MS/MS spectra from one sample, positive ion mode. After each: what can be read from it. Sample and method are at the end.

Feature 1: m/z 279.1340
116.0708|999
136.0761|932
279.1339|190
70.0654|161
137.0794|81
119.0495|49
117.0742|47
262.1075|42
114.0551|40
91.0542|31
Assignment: Diagnostic: 136.0761 tyrosine immonium, 70.0654 pyrrolinium (proline/pyrrolidine immonium). Neutral formula C14H18N2O4 ([M+H]+); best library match tyrosyl-proline, SMILES NC(Cc1ccc(O)cc1)C(=O)N1CCCC1C(=O)O. RT 1.6 min.

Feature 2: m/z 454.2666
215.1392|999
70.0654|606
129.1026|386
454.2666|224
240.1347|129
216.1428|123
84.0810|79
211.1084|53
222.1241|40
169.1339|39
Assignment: Fragment formulas: 240.1347 C11H18N3O3+, 215.1392 C10H19N2O3+, 211.1084 C10H15N2O3+, 129.1026 C6H13N2O+, 84.0810 C5H10N+, 70.0654 C4H8N+. Composition C21H36N5O6+; not identified further. Likely class: Polypeptides. Confidence 0.99. RT 1.6 min.

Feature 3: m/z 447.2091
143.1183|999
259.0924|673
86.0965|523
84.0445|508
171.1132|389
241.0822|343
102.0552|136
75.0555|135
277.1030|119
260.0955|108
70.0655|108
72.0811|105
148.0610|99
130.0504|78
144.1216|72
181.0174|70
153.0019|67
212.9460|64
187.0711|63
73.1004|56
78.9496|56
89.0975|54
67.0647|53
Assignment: Main product ions: 259.0924 C10H15N2O6+, 143.1183 C7H15N2O+, 86.0965 C5H12N+, 84.0445 C4H6NO+. Likely formula C18H30N4O9 ([M+H]+, ion C18H31N4O9+). Confidence 0.98. RT 1.6 min.
Candidates for C18H30N4O9 [M+H]+, with the chance of each: 9% CCC(C)C(NC(=O)CN)C(=O)NC(CCC(=O)O)C(=O)NC(CCC(=O)O)C(=O)O (in silico); 4% CC(C)CC(NC(=O)CN)C(=O)NC(CCC(=O)O)C(=O)NC(CCC(=O)O)C(=O)O (in silico); 87% none of these

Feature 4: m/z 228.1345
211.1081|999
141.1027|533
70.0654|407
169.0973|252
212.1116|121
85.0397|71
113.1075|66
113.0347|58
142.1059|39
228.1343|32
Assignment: Assigned ions: 211.1081 C10H15N2O3+, 169.0973 C8H13N2O2+, 141.1027 C7H13N2O+, 70.0654 C4H8N+. Composition C10H18N3O3+; not identified further. Confidence 0.99. RT 1.6 min.

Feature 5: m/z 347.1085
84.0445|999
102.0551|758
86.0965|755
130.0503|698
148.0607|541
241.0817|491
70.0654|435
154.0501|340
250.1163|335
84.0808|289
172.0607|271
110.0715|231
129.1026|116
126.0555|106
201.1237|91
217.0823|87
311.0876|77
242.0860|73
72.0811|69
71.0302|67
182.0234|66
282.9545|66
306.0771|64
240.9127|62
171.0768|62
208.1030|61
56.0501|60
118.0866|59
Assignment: Assigned ions: 102.0551 C4H8NO2+, 86.0965 C5H12N+, 84.0445 C4H6NO+. Likely formula C13H18N2O9 ([M+H]+, ion C13H19N2O9+). Likely class: Carboxylic acids and derivatives. Confidence 0.93. RT 1.6 min.
Candidates for C13H18N2O9 [M+H]+, with the chance of each: 15% CC(=O)C(=O)NC(CCC(=O)O)C(=O)NC(CCC(=O)O)C(=O)O (in silico); 85% none of these

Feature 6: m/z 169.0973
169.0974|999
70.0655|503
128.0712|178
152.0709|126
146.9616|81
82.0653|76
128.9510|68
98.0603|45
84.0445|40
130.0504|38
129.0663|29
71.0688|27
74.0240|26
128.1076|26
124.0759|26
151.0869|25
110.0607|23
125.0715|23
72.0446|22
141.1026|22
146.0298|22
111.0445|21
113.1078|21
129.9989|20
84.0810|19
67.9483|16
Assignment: Peaks explained: 128.0712 C6H10NO2+, 70.0655 C4H8N+. Composition C8H13N2O2+; not identified further. Confidence 1.00. RT 1.6 min.

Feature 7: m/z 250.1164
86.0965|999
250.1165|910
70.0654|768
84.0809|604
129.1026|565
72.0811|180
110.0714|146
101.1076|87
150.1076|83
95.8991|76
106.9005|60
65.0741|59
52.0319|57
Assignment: Composition C10H17N3NaO3+; not identified further. Likely class: Carboxylic acids and derivatives. This ion alone may not settle the call. Confidence 0.97. RT 1.6 min.

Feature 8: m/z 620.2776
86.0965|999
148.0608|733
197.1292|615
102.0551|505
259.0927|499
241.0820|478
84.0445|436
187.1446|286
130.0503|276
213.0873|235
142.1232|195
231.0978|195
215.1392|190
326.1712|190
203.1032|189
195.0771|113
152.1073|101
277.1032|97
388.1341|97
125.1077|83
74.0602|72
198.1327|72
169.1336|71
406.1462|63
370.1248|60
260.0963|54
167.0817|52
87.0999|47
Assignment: Assigned ions: 197.1292 C10H17N2O2+, 148.0608 C5H10NO4+, 86.0965 C5H12N+. Likely formula C25H41N5O13 ([M+H]+, ion C25H42N5O13+). Likely class: Polypeptides. Confidence 0.99. RT 1.6 min.
Candidates for C25H41N5O13 [M+H]+, with the chance of each: 9% CC(C)CC(N)C(=O)NC(C(=O)NC(CCC(=O)O)C(=O)NC(CCC(=O)O)C(=O)NC(CCC(=O)O)C(=O)O)C(C)O (in silico); 4% CCC(C)C(N)C(=O)NC(C(=O)NC(CCC(=O)O)C(=O)NC(CCC(=O)O)C(=O)NC(CCC(=O)O)C(=O)O)C(C)O (in silico); 87% none of these

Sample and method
Sample origin: Staphylococcus aureus
Mass spectrometer: Q Exactive
Preparation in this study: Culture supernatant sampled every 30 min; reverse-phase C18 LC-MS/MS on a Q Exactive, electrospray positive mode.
Sample: time: 90 min; material: culture supernatant; method: C18 reverse phase, positive ESI, Q Exactive; strain: USA300; medium: RPMI + 10% LB
Dataset: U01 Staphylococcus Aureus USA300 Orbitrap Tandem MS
